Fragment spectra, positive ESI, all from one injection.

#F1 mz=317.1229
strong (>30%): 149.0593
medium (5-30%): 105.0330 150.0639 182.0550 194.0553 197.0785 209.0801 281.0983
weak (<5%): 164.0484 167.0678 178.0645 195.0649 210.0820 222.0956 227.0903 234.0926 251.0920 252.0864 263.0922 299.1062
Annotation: The ion is C14H21O8+. May be an in-source fragment. Observed at 124 s.
Assigned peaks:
  105.0330: C7H5O+
  149.0593: C9H9O2+
  209.0801: C11H13O4+
  227.0903: C11H15O5+

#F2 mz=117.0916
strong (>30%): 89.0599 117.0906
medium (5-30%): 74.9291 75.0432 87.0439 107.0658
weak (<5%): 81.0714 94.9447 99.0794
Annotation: C6H13O2+; most likely C6H12O2 as [M+H]+. No structure assigned. Observed at 196 s.
Structure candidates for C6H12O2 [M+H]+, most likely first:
  37% hexanoate, CCCCCC(=O)O
  7% 4-Methylvaleric acid, CC(C)CCC(=O)O
  4% 2-Methylvaleric Acid, CCCC(C)C(=O)O
  3% 2,2-dimethylbutyric acid, CCC(C)(C)C(=O)O
  3% 2-ethylbutyric acid, CCC(CC)C(=O)O
  46% something else
Assigned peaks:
  75.0432: C3H7O2+
  87.0439: C4H7O2+
  89.0599: C4H9O2+
  99.0794: C6H11O+
  117.0906: C6H13O2+ precursor

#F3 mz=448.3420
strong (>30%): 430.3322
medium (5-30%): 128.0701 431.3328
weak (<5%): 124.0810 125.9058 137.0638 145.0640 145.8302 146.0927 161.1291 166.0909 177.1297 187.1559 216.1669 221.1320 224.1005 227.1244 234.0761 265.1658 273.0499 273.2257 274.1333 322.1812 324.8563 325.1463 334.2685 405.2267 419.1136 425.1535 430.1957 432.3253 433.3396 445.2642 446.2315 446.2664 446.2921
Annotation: The ion is C27H46NO4+. Likely class: Steroids and steroid derivatives. Observed at 213 s.
Assigned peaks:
  128.0701: C6H10NO2+
  430.3322: C27H44NO3+

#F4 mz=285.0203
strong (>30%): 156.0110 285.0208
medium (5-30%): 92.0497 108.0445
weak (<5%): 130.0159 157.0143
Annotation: C10H9ClN4O2S, seen as [M+H]+; assigned to Sulfachloropyridazine, Nc1ccc(S(=O)(=O)Nc2ccc(Cl)nn2)cc1. Likely class: Benzene and substituted derivatives. Observed at 153 s.
Structure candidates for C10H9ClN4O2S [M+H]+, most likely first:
  91% Sulfachloropyridazine, Nc1ccc(S(=O)(=O)Nc2ccc(Cl)nn2)cc1
  4% Sulfaclozine, Nc1ccc(S(=O)(=O)Nc2cncc(Cl)n2)cc1
  5% something else
Assigned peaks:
  92.0497: C6H6N+ (*c1ccc(N)cc1)
  108.0445: C6H6NO+
  156.0110: C6H6NO2S+ (*S(=O)(=O)c1ccc(N)cc1)
  285.0208: C10H10ClN4O2S+ precursor

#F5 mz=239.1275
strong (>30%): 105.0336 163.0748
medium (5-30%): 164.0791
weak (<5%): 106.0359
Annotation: C13H19O4+; most likely C13H18O4 as [M+H]+. No structure assigned. Likely class: Benzene and substituted derivatives. Observed at 233 s.
Structure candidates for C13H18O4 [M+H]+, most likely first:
  30% 1-(2-hydroxypropoxy)propan-2-yl benzoate, CC(O)COCC(C)OC(=O)c1ccccc1
  12% 3-(3-hydroxypropoxy)propyl benzoate, O=C(OCCCOCCCO)c1ccccc1
  6% 2-(2-hydroxypropoxy)propyl benzoate, CC(O)COC(C)COC(=O)c1ccccc1
  6% 1-(1-hydroxypropan-2-yloxy)propan-2-yl benzoate, CC(CO)OCC(C)OC(=O)c1ccccc1
  3% 2-(1-hydroxypropan-2-yloxy)propyl benzoate, CC(CO)OC(C)COC(=O)c1ccccc1
  43% something else
Assigned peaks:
  105.0336: C7H5O+
  163.0748: C10H11O2+

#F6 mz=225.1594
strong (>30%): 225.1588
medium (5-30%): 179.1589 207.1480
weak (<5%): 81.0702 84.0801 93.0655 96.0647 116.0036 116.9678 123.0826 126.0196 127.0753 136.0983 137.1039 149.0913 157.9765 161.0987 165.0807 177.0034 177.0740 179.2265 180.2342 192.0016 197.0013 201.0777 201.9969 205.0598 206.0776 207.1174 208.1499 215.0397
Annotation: The ion is C12H21N2O2+. Observed at 135 s.
Assigned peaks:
  81.0702: C6H9+
  84.0801: C5H10N+
  93.0655: C2H9N2O2+
  127.0753: C7H11O2+
  207.1480: C12H19N2O+
  225.1588: C12H21N2O2+ precursor

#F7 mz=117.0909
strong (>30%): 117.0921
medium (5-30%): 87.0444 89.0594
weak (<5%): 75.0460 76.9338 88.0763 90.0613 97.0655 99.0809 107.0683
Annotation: C6H13O2+; most likely C6H12O2 as [M+H]+. No structure assigned. Observed at 198 s.
Structure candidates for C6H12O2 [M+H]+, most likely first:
  37% hexanoate, CCCCCC(=O)O
  7% 4-Methylvaleric acid, CC(C)CCC(=O)O
  4% 2-Methylvaleric Acid, CCCC(C)C(=O)O
  3% 2,2-dimethylbutyric acid, CCC(C)(C)C(=O)O
  3% 2-ethylbutyric acid, CCC(CC)C(=O)O
  46% something else
Assigned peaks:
  87.0444: C4H7O2+
  89.0594: C4H9O2+
  99.0809: C6H11O+
  117.0921: C6H13O2+ precursor

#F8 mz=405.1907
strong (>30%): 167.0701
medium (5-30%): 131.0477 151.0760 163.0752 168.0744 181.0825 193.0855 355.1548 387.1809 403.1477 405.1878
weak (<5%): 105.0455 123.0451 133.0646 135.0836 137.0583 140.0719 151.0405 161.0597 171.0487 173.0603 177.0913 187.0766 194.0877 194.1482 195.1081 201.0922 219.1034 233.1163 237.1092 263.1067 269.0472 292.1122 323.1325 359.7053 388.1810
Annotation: The ion is C22H29O7+. Observed at 172 s.
Assigned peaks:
  151.0760: C9H11O2+
  163.0752: C10H11O2+
  167.0701: C9H11O3+
  173.0603: C11H9O2+
  193.0855: C11H13O3+
  355.1548: C21H23O5+
  387.1809: C22H27O6+
  405.1878: C22H29O7+ precursor

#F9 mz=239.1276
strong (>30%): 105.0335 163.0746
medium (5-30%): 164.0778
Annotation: C13H19O4+; most likely C13H18O4 as [M+H]+. No structure assigned. Observed at 232 s.
Structure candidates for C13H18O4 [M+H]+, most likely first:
  19% 1-(2-hydroxypropoxy)propan-2-yl benzoate, CC(O)COCC(C)OC(=O)c1ccccc1
  9% 1-(1-hydroxypropan-2-yloxy)propan-2-yl benzoate, CC(CO)OCC(C)OC(=O)c1ccccc1
  8% 2-(2-hydroxypropoxy)propyl benzoate, CC(O)COC(C)COC(=O)c1ccccc1
  6% 3-(3-hydroxypropoxy)propyl benzoate, O=C(OCCCOCCCO)c1ccccc1
  4% 2-(1-hydroxypropan-2-yloxy)propyl benzoate, CC(CO)OC(C)COC(=O)c1ccccc1
  54% something else
Assigned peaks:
  105.0335: C7H5O+
  163.0746: C10H11O2+

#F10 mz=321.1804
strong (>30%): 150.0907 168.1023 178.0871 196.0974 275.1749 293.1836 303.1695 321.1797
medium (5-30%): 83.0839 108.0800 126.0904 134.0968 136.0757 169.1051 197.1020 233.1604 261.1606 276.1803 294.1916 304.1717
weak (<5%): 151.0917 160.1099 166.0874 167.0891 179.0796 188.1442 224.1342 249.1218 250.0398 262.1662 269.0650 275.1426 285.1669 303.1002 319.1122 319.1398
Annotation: C17H25N2O4+; most likely C17H24N2O4 as [M+H]+. No structure assigned. Observed at 199 s.
Assigned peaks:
  108.0800: C7H10N+
  126.0904: C7H12NO+
  134.0968: C9H12N+
  136.0757: C8H10NO+
  150.0907: C9H12NO+
  168.1023: C9H14NO2+
  196.0974: C10H14NO3+
  261.1606: C15H21N2O2+
  275.1749: C16H23N2O2+
  303.1695: C17H23N2O3+
  321.1797: C17H25N2O4+ precursor

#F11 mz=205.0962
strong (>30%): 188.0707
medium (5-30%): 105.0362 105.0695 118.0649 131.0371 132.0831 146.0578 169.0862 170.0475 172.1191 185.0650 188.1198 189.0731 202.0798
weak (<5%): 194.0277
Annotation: C11H12N2O2, seen as [M+H]+; assigned to Tryptophan, NC(Cc1c[nH]c2ccccc12)C(=O)O. Observed at 53 s.
Structure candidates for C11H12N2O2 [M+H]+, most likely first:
  92% Tryptophan, NC(Cc1c[nH]c2ccccc12)C(=O)O
  8% something else
Assigned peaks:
  105.0695: C8H9+
  118.0649: C8H8N+ (*c1c[nH]c2ccccc12)
  188.0707: C11H10NO2+

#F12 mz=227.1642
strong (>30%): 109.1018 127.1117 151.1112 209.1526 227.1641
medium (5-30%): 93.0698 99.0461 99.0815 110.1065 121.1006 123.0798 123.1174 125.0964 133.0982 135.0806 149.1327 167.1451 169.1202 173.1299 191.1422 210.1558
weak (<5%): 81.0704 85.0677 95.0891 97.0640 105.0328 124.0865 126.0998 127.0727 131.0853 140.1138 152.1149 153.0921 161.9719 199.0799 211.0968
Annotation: The ion is C13H23O3+. Observed at 169 s.
Assigned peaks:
  93.0698: C7H9+
  97.0640: C6H9O+
  109.1018: C8H13+
  121.1006: C9H13+
  123.0798: C8H11O+
  123.1174: C9H15+
  125.0964: C8H13O+
  127.1117: C8H15O+
  149.1327: C11H17+
  151.1112: C10H15O+
  191.1422: C13H19O+
  209.1526: C13H21O2+
  227.1641: C13H23O3+ precursor

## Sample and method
Source: Homo sapiens
MS platform: maXis
Preparation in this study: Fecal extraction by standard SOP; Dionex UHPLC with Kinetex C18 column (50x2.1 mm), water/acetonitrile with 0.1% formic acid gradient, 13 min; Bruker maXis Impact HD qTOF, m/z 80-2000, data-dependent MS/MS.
Material: feces
Project: Danone fermentation study
Accession: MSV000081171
